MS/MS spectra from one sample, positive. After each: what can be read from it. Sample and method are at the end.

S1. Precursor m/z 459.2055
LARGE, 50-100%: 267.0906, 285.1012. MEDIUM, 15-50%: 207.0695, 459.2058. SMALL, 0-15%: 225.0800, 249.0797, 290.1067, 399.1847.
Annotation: Not annotated. Observed at 6.9 min.

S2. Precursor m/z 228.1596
LARGE, 50-100%: 133.1012, 151.1118 [C10H15O+ (C2H7NO2 lost)]. MEDIUM, 15-50%: 147.1169 [C11H15+ (CH7NO3 lost)], 155.0703 [C8H11O3+ (C4H11N lost)], 175.1119 [C12H15O+ (2 H2O + NH3 lost)], 193.1224 [C12H17O2+ (H2O + NH3 lost)], 211.1330 [C12H19O3+ (NH3 lost)]. SMALL, 0-15%: 81.0701 [C6H9+], 85.0649, 91.0543 [C7H7+], 93.0700 [C7H9+], 95.0492, 105.0699 [C8H9+], 107.0856 [C8H11+], 109.0649 [C7H9O+], 119.0856 [C9H11+], 123.1167, 131.0856, 137.0598, 151.0761, 165.1276 [C11H17O+ (CH5NO2 lost)].
Annotation: Ion formula C12H22NO3+; adduct and structure open. Estimated probability 1.00. Observed at 6.9 min.

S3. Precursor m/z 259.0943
LARGE, 50-100%: 137.0599 [C8H9O2+], 165.0549 [C9H9O3+ (C4H7NaO lost)]. MEDIUM, 15-50%: 109.0649 [C7H9O+]. SMALL, 0-15%: 79.0545 [C6H7+], 81.0701 [C6H9+], 91.0543 [C7H7+], 93.0700 [C7H9+], 95.0492 [C6H7O+], 97.0650, 107.0492, 119.0856, 121.0648 [C8H9O+], 123.0441, 125.0598, 135.0442 [C8H7O2+], 139.0756, 147.0806, 149.0599 [C9H9O2+], 149.0962, 153.0548, 167.0709, 175.0871, 183.0654 [C9H11O4+ (C4H5Na lost)], 207.1019 [C12H15O3+ (CHNaO lost)], 215.1045 [C12H16NaO2+ (CO2 lost)], 241.1071, 242.1469, 259.0936 [C13H16NaO4+ precursor].
Annotation: Ion formula C13H16NaO4+; adduct and structure open. Another ion of the same compound would help confirm this. Estimated probability 0.95. Observed at 6.9 min.

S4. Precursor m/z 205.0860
LARGE, 50-100%: 117.0700 [C9H9+ (C3H4O3 lost)], 145.0650 [C10H9O+ (C2H4O2 lost)]. MEDIUM, 15-50%: 103.0543 [C8H7+], 131.0493 [C9H7O+ (C3H6O2 lost)], 159.0806 [C11H11O+ (CH2O2 lost)], 173.0599 [C11H9O2+ (CH4O lost)], 205.0858 [C12H13O3+ precursor]. SMALL, 0-15%: 81.0339, 91.0542 [C7H7+], 105.0334, 105.0699, 115.0544 [C9H7+ (C3H6O3 lost)], 119.0859 [C9H11+ (C3H2O3 lost)], 131.0857, 133.0649, 135.0805, 145.1014, 149.0235, 149.0964, 159.1166, 161.0598 [C10H9O2+ (C2H4O lost)], 161.0962, 163.0755 [C10H11O2+ (C2H2O lost)], 177.0909 [C11H13O2+ (CO lost)], 187.0752 [C12H11O2+ (H2O lost)].
Annotation: Ion formula C12H13O3+; adduct and structure open. Estimated probability 1.00. Observed at 6.9 min.

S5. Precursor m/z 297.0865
LARGE, 50-100%: 261.1100 [C13H16F3O2+ (HCl lost)]. MEDIUM, 15-50%: 297.0865 [C13H17ClF3O2+ precursor]. SMALL, 0-15%: 105.0700, 119.0857 [C9H11+], 123.0806, 137.0962, 147.0806 [C10H11O+], 161.0964 [C11H13O+], 163.1118, 165.0912 [C10H13O2+], 179.1069 [C11H15O2+], 189.0912, 197.1173, 207.1018, 221.1175, 239.1280.
Annotation: Ion C13H17ClF3O2+; neutral C13H16ClF3O2, RDBE 4; structure open. Observed at 7.0 min.

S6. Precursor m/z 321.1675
LARGE, 50-100%: 321.1675 [C16H26NaO5+ precursor]. MEDIUM, 15-50%: 233.1515 [C13H22NaO2+ (C3H4O3 lost)], 303.1573 [C16H24NaO4+ (H2O lost)]. SMALL, 0-15%: 81.0704 [C6H9+], 95.0857 [C7H11+], 97.0648 [C6H9O+], 105.0699 [C8H9+], 107.0856 [C8H11+], 109.0648 [C7H9O+], 113.0596 [C6H9O2+], 119.0853 [C9H11+], 121.1013, 123.0806, 133.0654 [C9H9O+], 135.0803 [C9H11O+], 145.1012 [C11H13+], 147.0442 [C9H7O2+], 151.0756 [C9H11O2+], 161.0599 [C10H9O2+], 189.0547, 193.0859 [C11H13O3+], 207.1381 [C13H19O2+], 221.0811, 235.1330 [C14H19O3+ (C2H7NaO2 lost)], 259.1671 [C15H24NaO2+ (CH2O3 lost)], 275.1621 [C15H24NaO3+ (CH2O2 lost)], 289.1058, 289.1422 [C15H22NaO4+ (CH4O lost)].
Annotation: C16H26NaO5+; most likely C16H26O5 as [M+Na]+. No structure assigned. Estimated probability 0.93. Observed at 7.0 min.
Possible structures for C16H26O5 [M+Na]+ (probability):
CC1CCC2(C)C(C)C(O)OC3OC4(C)CCC1C32OO4, p=0.13
CC1CCC2C(C)C(O)OC3OC4(C)CCC1C32COO4, p=0.07
CC1CCC2C(C)C(O)OC3OC4(C)CCCC1C32OO4, p=0.03
not listed, p=0.77

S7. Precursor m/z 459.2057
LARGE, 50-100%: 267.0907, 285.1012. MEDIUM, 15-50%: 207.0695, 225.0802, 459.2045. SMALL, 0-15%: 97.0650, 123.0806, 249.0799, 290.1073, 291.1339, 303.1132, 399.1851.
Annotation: Unknown. Observed at 7.0 min.

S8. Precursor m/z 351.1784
LARGE, 50-100%: 351.1776 [C17H28NaO6+ precursor]. SMALL, 0-15%: 81.0700 [C6H9+], 93.0699 [C7H9+], 95.0492 [C6H7O+], 95.0858 [C7H11+], 97.0650 [C6H9O+], 101.0598 [C5H9O2+], 107.0855 [C8H11+], 109.0648 [C7H9O+], 109.1011 [C8H13+], 121.0646 [C8H9O+], 121.1010, 123.0804, 133.1014, 135.0803 [C9H11O+], 137.0959 [C9H13O+], 139.0755 [C8H11O2+], 149.0960 [C10H13O+], 151.0757 [C9H11O2+], 153.0911 [C9H13O2+], 155.0690 [C6H12NaO3+], 179.1065 [C11H15O2+], 189.0908 [C12H13O2+], 291.1572 [C15H24NaO4+ (C2H4O2 lost)], 293.1723 [C15H26NaO4+ (C2H2O2 lost)], 319.1518 [C16H24NaO5+ (CH4O lost)], 333.1683 [C17H26NaO5+ (H2O lost)], 333.2048.
Annotation: C17H28NaO6+; most likely C17H28O6 as [M+Na]+. No structure assigned. Another ion of the same compound would help confirm this. Estimated probability 0.91. Observed at 7.0 min.

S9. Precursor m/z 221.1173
LARGE, 50-100%: 147.0806 [C10H11O+ (C3H6O2 lost)], 161.0963 [C11H13O+ (C2H4O2 lost)], 221.1175 [C13H17O3+ precursor]. MEDIUM, 15-50%: 119.0857 [C9H11+]. SMALL, 0-15%: 79.0545 [C6H7+], 91.0543 [C7H7+], 105.0701 [C8H9+], 117.0701, 129.0700 [C10H9+ (C3H8O3 lost)], 133.0649 [C9H9O+ (C4H8O2 lost)], 133.1014, 143.0857, 147.0443 [C9H7O2+ (C4H10O lost)], 161.0604, 171.0804 [C12H11O+ (CH6O2 lost)], 175.1119 [C12H15O+ (CH2O2 lost)], 177.0913, 179.1068 [C11H15O2+ (C2H2O lost)], 189.0912 [C12H13O2+ (CH4O lost)], 193.1228, 203.1067 [C13H15O2+ (H2O lost)].
Annotation: Level 3: related to the [M+H-H2O]+ ion of Methyl jasmonate, CCC=CCC1C(=O)CCC1CC(=O)OC, with +O -H2 (+13.9793 Da). That gives C13H17O3+. Likely change: CH2 oxidized to a carbonyl. The formula is firmer than the structure. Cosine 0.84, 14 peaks. Observed at 7.0 min.

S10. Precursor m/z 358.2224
LARGE, 50-100%: 139.0755 [C8H11O2+], 169.0861 [C9H13O3+]. MEDIUM, 15-50%: 97.0649 [C6H9O+], 109.0649 [C7H9O+], 323.1853 [C18H27O5+ (H2O + NH3 lost)]. SMALL, 0-15%: 95.0857 [C7H11+], 101.0598, 109.1013 [C8H13+], 111.0443 [C6H7O2+], 111.0805 [C7H11O+], 113.0596 [C6H9O2+], 121.1014, 123.0805, 127.0755 [C7H11O2+], 129.0912 [C7H13O2+], 137.0962 [C9H13O+], 155.0706 [C8H11O3+], 157.0863 [C8H13O3+], 179.1068 [C11H15O2+], 197.0808 [C10H13O4+], 197.1171 [C11H17O3+], 217.1590 [C15H21O+], 259.1696 [C17H23O2+ (CH9NO4 lost)], 277.1802 [C17H25O3+ (CH7NO3 lost)], 287.1646 [C18H23O3+ (H9NO3 lost)], 305.1750 [C18H25O4+ (2 H2O + NH3 lost)], 341.1962 [C18H29O6+ (NH3 lost)], 358.2233 [C18H32NO6+ precursor].
Annotation: Ion formula C18H32NO6+; adduct and structure open. Estimated probability 1.00. Observed at 7.1 min.

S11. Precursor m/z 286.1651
LARGE, 50-100%: 117.0700 [C9H9+], 191.1068 [C12H15O2+ (C2H9NO3 lost)], 205.0861 [C12H13O3+ (C2H11NO2 lost)]. MEDIUM, 15-50%: 131.0856, 133.1013, 177.0912 [C11H13O2+], 193.1224 [C12H17O2+ (C2H7NO3 lost)], 237.1124 [C13H17O4+ (CH7NO lost)]. SMALL, 0-15%: 91.0542, 107.0856, 119.0856 [C9H11+], 121.1014, 123.0805, 123.1168, 125.0963, 135.0804 [C9H11O+], 145.0649, 149.0963 [C10H13O+], 159.0806 [C11H11O+], 161.0599, 161.0962 [C11H13O+], 163.0755, 187.0755 [C12H11O2+ (C2H13NO3 lost)], 195.1018 [C11H15O3+ (C3H9NO2 lost)], 209.1174 [C12H17O3+ (C2H7NO2 lost)], 219.1018 [C13H15O3+ (CH9NO2 lost)], 251.1642, 269.1386 [C14H21O5+ (NH3 lost)].
Annotation: Ion formula C14H24NO5+; adduct and structure open. Estimated probability 1.00. Observed at 7.1 min.

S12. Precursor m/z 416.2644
LARGE, 50-100%: 139.0755 [C8H11O2+], 169.0862 [C9H13O3+]. MEDIUM, 15-50%: 109.0649 [C7H9O+], 123.0806, 137.0962 [C9H13O+], 197.1174 [C11H17O3+]. SMALL, 0-15%: 93.0702 [C7H9+], 95.0856 [C7H11+], 97.0650 [C6H9O+], 101.0598 [C5H9O2+], 107.0856 [C8H11+], 109.1014 [C8H13+], 111.0441 [C6H7O2+], 111.0808 [C7H11O+], 119.0856 [C9H11+], 121.1012, 149.0965 [C10H13O+], 151.1122 [C10H15O+], 159.1171 [C12H15+], 167.1068 [C10H15O2+], 177.1276 [C12H17O+], 179.1070 [C11H15O2+], 195.1387 [C12H19O2+], 201.1273 [C14H17O+], 227.1283 [C12H19O4+], 237.1485 [C14H21O3+], 345.2049, 363.2172 [C21H31O5+ (2 H2O + NH3 lost)].
Annotation: C21H38NO7+; most likely C21H34O7 as [M+NH4]+. No structure assigned. Estimated probability 0.98. Observed at 7.1 min.

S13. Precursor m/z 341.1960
LARGE, 50-100%: 169.0861 [C9H13O3+]. MEDIUM, 15-50%: 109.0650 [C7H9O+], 109.1013 [C8H13+], 137.0599 [C8H9O2+], 155.0705 [C8H11O3+], 197.0810 [C10H13O4+]. SMALL, 0-15%: 81.0702 [C6H9+], 91.0544 [C7H7+], 93.0702, 95.0493, 95.0857, 97.0649 [C6H9O+], 99.0806 [C6H11O+], 107.0856 [C8H11+], 115.0756 [C6H11O2+], 119.0857, 121.1015, 123.0441 [C7H7O2+], 123.0806, 127.1118, 133.1012, 137.0963 [C9H13O+], 139.0755 [C8H11O2+], 151.0756 [C9H11O2+], 165.0549 [C9H9O3+], 183.0654 [C9H11O4+], 215.0916 [C10H15O5+], 291.1600.
Annotation: Ion formula C18H29O6+; adduct and structure open. Estimated probability 0.99. Observed at 7.1 min.

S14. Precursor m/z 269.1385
LARGE, 50-100%: 117.0700 [C9H9+], 131.0856, 191.1068 [C12H15O2+ (C2H6O3 lost)]. MEDIUM, 15-50%: 119.0856 [C9H11+], 133.1013, 135.0805 [C9H11O+], 159.0806 [C11H11O+], 163.0755 [C10H11O2+], 177.0912 [C11H13O2+ (C3H8O3 lost)], 205.0861 [C12H13O3+ (C2H8O2 lost)]. SMALL, 0-15%: 91.0543 [C7H7+], 107.0856 [C8H11+], 109.1013 [C8H13+], 111.0442 [C6H7O2+], 121.1012, 123.0805, 123.1169 [C9H15+], 125.0962 [C8H13O+], 145.0649 [C10H9O+], 149.0963 [C10H13O+], 161.0963 [C11H13O+], 187.0755 [C12H11O2+ (C2H10O3 lost)], 191.1423 [C13H19O+ (CH2O4 lost)], 193.1224 [C12H17O2+ (C2H4O3 lost)], 195.1017 [C11H15O3+ (C3H6O2 lost)], 209.1174 [C12H17O3+ (C2H4O2 lost)], 219.1022 [C13H15O3+ (CH6O2 lost)], 237.1125 [C13H17O4+ (CH4O lost)].
Annotation: Ion formula C14H21O5+; adduct and structure open. Estimated probability 1.00. Observed at 7.1 min.

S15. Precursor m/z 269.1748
LARGE, 50-100%: 117.0700 [C9H9+], 131.0856, 191.1068 [C12H15O2+ (C3H10O2 lost)]. MEDIUM, 15-50%: 119.0857 [C9H11+], 125.0962 [C8H13O+], 133.1013, 135.0805 [C9H11O+], 159.0806, 163.0755, 177.0912, 205.0862. SMALL, 0-15%: 91.0543 [C7H7+], 107.0856 [C8H11+], 109.1013 [C8H13+], 111.0442 [C6H7O2+], 121.1013, 123.0805, 123.1169 [C9H15+], 127.0754 [C7H11O2+], 147.1170 [C11H15+], 149.0963 [C10H13O+], 161.0962, 187.0756, 193.1225 [C12H17O2+ (C3H8O2 lost)], 195.1018 [C11H15O3+ (C4H10O lost)], 209.1174 [C12H17O3+ (C3H8O lost)], 219.1020, 237.1124.
Annotation: Ion formula C15H25O4+; adduct and structure open. Estimated probability 0.99. Observed at 7.1 min.

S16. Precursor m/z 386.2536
LARGE, 50-100%: 123.0807, 139.0754 [C8H11O2+], 183.1017 [C10H15O3+]. MEDIUM, 15-50%: 93.0700 [C7H9+], 95.0855 [C7H11+], 97.0649 [C6H9O+], 99.0441 [C5H7O2+], 107.0856 [C8H11+], 109.0649 [C7H9O+], 109.1014 [C8H13+], 111.0806 [C7H11O+], 115.0755 [C6H11O2+], 121.1015, 125.0597 [C7H9O2+], 125.0963 [C8H13O+], 133.1015, 135.0802 [C9H11O+], 137.0597 [C8H9O2+], 137.0962 [C9H13O+], 141.0913 [C8H13O2+], 151.1122 [C10H15O+], 153.0915 [C9H13O2+], 165.0910 [C10H13O2+], 169.0861 [C9H13O3+], 179.1062 [C11H15O2+], 225.1122 [C12H17O4+], 351.1808, 386.2586 [C20H36NO6+ precursor].
Annotation: C20H36NO6+; most likely C20H32O6 as [M+NH4]+. No structure assigned. Estimated probability 0.92. Observed at 7.1 min.

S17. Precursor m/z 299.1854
LARGE, 50-100%: 109.1013 [C8H13+], 137.0963 [C9H13O+], 235.1695 [C15H23O2+ (CH2O2 + H2O lost)], 245.1540 [C16H21O2+ (3 H2O lost)], 281.1758 [C16H25O4+ (H2O lost)]. MEDIUM, 15-50%: 83.0858 [C6H11+], 95.0857 [C7H11+], 97.0649 [C6H9O+], 107.0856 [C8H11+], 109.0650 [C7H9O+], 111.0443 [C6H7O2+], 111.0806 [C7H11O+], 113.0598 [C6H9O2+], 119.0857 [C9H11+], 121.1013, 123.0806, 125.0962 [C8H13O+], 127.0756 [C7H11O2+], 133.1014, 135.0806 [C9H11O+], 153.0912 [C9H13O2+], 155.1069 [C9H15O2+], 175.1485 [C13H19+], 183.1019 [C10H15O3+], 193.1588 [C13H21O+], 217.1590 [C15H21O+ (CH6O4 lost)], 253.1801 [C15H25O3+ (CH2O2 lost)], 263.1647 [C16H23O3+ (2 H2O lost)].
Annotation: Ion formula C16H27O5+; adduct and structure open. Estimated probability 0.99. Observed at 7.2 min.

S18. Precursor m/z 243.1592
LARGE, 50-100%: 161.1327 [C12H17+ (CH6O4 lost)], 179.1432 [C12H19O+ (CH2O2 + H2O lost)]. MEDIUM, 15-50%: 113.0598 [C6H9O2+], 121.1013, 123.1169 [C9H15+], 151.1483 [C11H19+ (C2H4O4 lost)], 197.1538 [C12H21O2+ (CH2O2 lost)]. SMALL, 0-15%: 81.0701 [C6H9+], 93.0700, 95.0856 [C7H11+], 105.0700 [C8H9+], 107.0857 [C8H11+], 109.0649 [C7H9O+], 109.1013 [C8H13+], 119.0493 [C8H7O+], 119.0857 [C9H11+], 123.0806, 129.0912 [C7H13O2+], 133.1013, 137.0963 [C9H13O+], 147.1172 [C11H15+ (C2H8O4 lost)], 151.0755, 151.1121 [C10H15O+ (C3H8O3 lost)], 179.0706, 179.1100, 207.1380 [C13H19O2+ (2 H2O lost)], 225.1483 [C13H21O3+ (H2O lost)], 243.1588 [C13H23O4+ precursor].
Annotation: Ion formula C13H23O4+; adduct and structure open. Estimated probability 1.00. Observed at 7.2 min.

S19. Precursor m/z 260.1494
LARGE, 50-100%: 103.0391 [C4H7O3+], 117.0547 [C5H9O3+], 135.0653 [C5H11O4+], 179.1432. MEDIUM, 15-50%: 113.0598 [C6H9O2+], 161.1327, 197.1537, 243.1594. SMALL, 0-15%: 75.0444, 83.0857, 88.0395 [C3H6NO2+], 95.0856, 107.0857 [C8H11+], 109.1013, 119.0857, 121.1012, 123.1169 [C9H15+], 129.0911, 137.0959, 151.0755, 151.1482 [C11H19+], 170.1177 [C9H16NO2+ (C3H6O3 lost)], 179.0712, 207.1384, 225.1486.
Annotation: C12H22NO5+; most likely C12H21NO5 as [M+H]+. No structure assigned. Likely class: Carboxylic acids and derivatives. Estimated probability 0.93. Observed at 7.2 min.

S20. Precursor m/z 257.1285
LARGE, 50-100%: 229.1334 [C14H17N2O+ (CO lost)], 242.1052 [C14H14N2O2+•], 257.1288 [C15H17N2O2+ precursor]. MEDIUM, 15-50%: 212.1072 [C14H14NO+ (CH3NO lost)], 228.0892 [C13H12N2O2+•], 229.0970 [C13H13N2O2+ (C2H4 lost)]. SMALL, 0-15%: 101.0585, 105.0686, 137.0599 [C8H9O2+], 147.0804 [C10H11O+], 165.0549, 165.0914 [C10H13O2+ (C5H4N2 lost)], 179.1071 [C11H15O2+ (C4H2N2 lost)], 184.1122 [C13H14N+ (C2H3NO2 lost)], 193.0864, 197.0833 [C13H11NO+•], 200.0943 [C12H12N2O+•], 201.1025 [C12H13N2O+ (C3H4O lost)], 201.1385 [C13H17N2+ (C2O2 lost)], 207.1019, 211.0859 [C13H11N2O+ (C2H6O lost)], 213.0661 [C12H9N2O2+ (C3H8 lost)], 213.1012, 214.1076, 227.0819 [C13H11N2O2+ (C2H6 lost)], 239.1178 [C15H15N2O+ (H2O lost)], 240.1026 [C15H14NO2+ (NH3 lost)], 241.0973 [C14H13N2O2+ (CH4 lost)].
Annotation: Ion formula C15H17N2O2+; adduct and structure open. Estimated probability 1.00. Observed at 7.2 min.

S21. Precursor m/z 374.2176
LARGE, 50-100%: 167.1068 [C10H15O2+], 209.1174 [C12H17O3+]. MEDIUM, 15-50%: 131.0856, 149.0963 [C10H13O+], 191.1069 [C12H15O2+], 227.1279 [C12H19O4+]. SMALL, 0-15%: 93.0699 [C7H9+], 95.0857, 97.0648, 99.0441 [C5H7O2+], 101.0597, 107.0856 [C8H11+], 109.0647, 113.0598 [C6H9O2+], 115.0754, 119.0856 [C9H11+], 121.1012, 123.0805, 125.0963 [C8H13O+], 131.0707 [C6H11O3+], 135.0806 [C9H11O+], 145.1013 [C11H13+], 147.1169 [C11H15+], 153.0912 [C9H13O2+], 163.1119 [C11H15O+], 181.1225 [C11H17O2+], 223.1331, 243.1387 [C16H19O2+].
Annotation: Best ion formula, uncertain: C18H32NO7+. Estimated probability 0.79. Observed at 7.2 min.

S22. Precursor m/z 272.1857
LARGE, 50-100%: 131.0856, 223.1331 [C13H19O3+ (CH7NO lost)]. MEDIUM, 15-50%: 145.1013 [C11H13+], 149.0962 [C10H13O+], 191.1067 [C12H15O2+ (C2H11NO2 lost)], 205.1225 [C13H17O2+ (CH9NO2 lost)]. SMALL, 0-15%: 93.0699, 105.0699, 107.0856 [C8H11+], 119.0855, 121.0649 [C8H9O+], 121.1012, 163.1119 [C11H15O+], 167.0703, 173.0962, 179.1067.
Annotation: C14H26NO4+; most likely C14H22O4 as [M+NH4]+. No structure assigned. Estimated probability 0.99. Observed at 7.2 min.
Possible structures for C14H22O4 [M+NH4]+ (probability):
COC(=O)CC1CCC(=O)C1CC=CC(C)OC, p=0.10
not listed, p=0.90

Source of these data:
Source: Pseudo-nitzschia cuspidata
MS platform: Q Exactive
Method: Q Exactive
Treatment: jasmonic acid
Title: 220420 PcuspJA EnvMetabOrbi
Accession: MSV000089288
